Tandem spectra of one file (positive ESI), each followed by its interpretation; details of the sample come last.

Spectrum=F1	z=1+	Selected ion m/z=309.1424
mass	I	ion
309.1414	1.00	C15H21N2O5+ (precursor)
291.1315	0.22	C15H19N2O4+ loss of H2O
291.0958	0.10
226.9981	0.07
263.1369	0.07	C14H19N2O3+ loss of CH2O2
277.1155	0.06	C14H17N2O4+ loss of CH4O
273.1213	0.06	C15H17N2O3+ loss of 2 H2O
249.1209	0.06	C13H17N2O3+ loss of C2H4O2
292.1148	0.05	C15H18NO5+ loss of NH3
268.1134	0.05
247.1417	0.04	C14H19N2O2+ loss of CH2O3
245.0083	0.04
231.1106	0.04	C13H15N2O2+ loss of C2H6O3
223.1057	0.04	C11H15N2O3+ loss of C4H6O2
263.0998	0.04	C13H15N2O4+ loss of C2H6O
224.1134	0.03	C11H16N2O3+•
246.1106	0.03	C14H16NO3+ loss of CH5NO2
205.0952	0.03	C11H13N2O2+
235.1051	0.03	C12H15N2O3+ loss of C3H6O2
245.1273	0.03	C14H17N2O2+ loss of CH2O2 + H2O
259.1054	0.03	C14H15N2O3+ loss of CH6O2
274.1042	0.03	C15H16NO4+ loss of H2O + NH3
265.1516	0.03	C14H21N2O3+ loss of CO2
247.1045	0.03
219.1109	0.02	C12H15N2O2+ loss of C3H6O3
218.1154	0.02	C13H16NO2+ loss of C2H5NO3
204.0999	0.02	C12H14NO2+
245.0899	0.02	C13H13N2O3+ loss of C2H8O2
ID: Ion formula C15H21N2O5+; adduct and structure open. Confidence 0.99. It comes off at 126 s.

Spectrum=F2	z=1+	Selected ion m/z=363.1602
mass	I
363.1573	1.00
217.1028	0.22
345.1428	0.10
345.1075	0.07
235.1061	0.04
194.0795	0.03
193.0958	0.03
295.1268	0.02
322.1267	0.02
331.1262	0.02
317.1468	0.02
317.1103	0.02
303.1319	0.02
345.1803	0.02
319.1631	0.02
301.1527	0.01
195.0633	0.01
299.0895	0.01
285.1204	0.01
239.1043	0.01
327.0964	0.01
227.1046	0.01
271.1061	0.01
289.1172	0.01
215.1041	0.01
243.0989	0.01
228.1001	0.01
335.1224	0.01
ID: No annotation. It comes off at 127 s.

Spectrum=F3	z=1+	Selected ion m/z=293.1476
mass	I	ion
293.1461	1.00	C15H21N2O4+ (precursor)
275.1365	0.21	C15H19N2O3+ loss of H2O
275.1002	0.11
247.1421	0.07	C14H19N2O2+ loss of CH2O2
261.1204	0.05	C14H17N2O3+ loss of CH4O
247.1057	0.04	C13H15N2O3+ loss of C2H6O
257.1269	0.03	C15H17N2O2+ loss of 2 H2O
231.1470	0.03	C14H19N2O+ loss of CH2O3
233.0896	0.02	C12H13N2O3+ loss of C3H8O
243.1105	0.02	C14H15N2O2+ loss of CH6O2
276.1196	0.02
234.1097	0.02	C13H16NO3+ loss of C2H5NO
205.0953	0.02	C11H13N2O2+ loss of C4H8O2
249.1211	0.02	C13H17N2O3+ loss of C2H4O
261.0847	0.02
204.1001	0.02	C12H14NO2+ loss of C3H7NO2
219.1108	0.02	C12H15N2O2+ loss of C3H6O2
233.1265	0.02	C13H17N2O2+ loss of C2H4O2
248.1262	0.02	C14H18NO3+ loss of CH3NO
231.1105	0.02	C13H15N2O2+ loss of C2H6O2
203.1162	0.02	C12H15N2O+ loss of C3H6O3
275.0642	0.02
215.0793	0.02	C12H11N2O2+ loss of C3H10O2
229.0361	0.02
229.1317	0.02	C14H17N2O+ loss of CH2O2 + H2O
230.1155	0.02	C14H16NO2+ loss of CH5NO2
215.1158	0.02	C13H15N2O+ loss of C2H6O3
229.0952	0.02	C13H13N2O2+ loss of C2H8O2
ID: Ion formula C15H21N2O4+; adduct and structure open. Confidence 1.00. It comes off at 126 s.

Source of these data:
Listed for the study as a whole: Synechococcus, environmental samples
Instrument: Orbitrap Fusion
Preparation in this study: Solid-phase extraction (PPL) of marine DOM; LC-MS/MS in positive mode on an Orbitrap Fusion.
Method: positive mode MS2, Orbitrap Fusion
Material: algal extract diluted in marine DOM
Title: DOM Interlab-LCMS 2021 - lab20
Keywords: DOM, Inter-Lab study
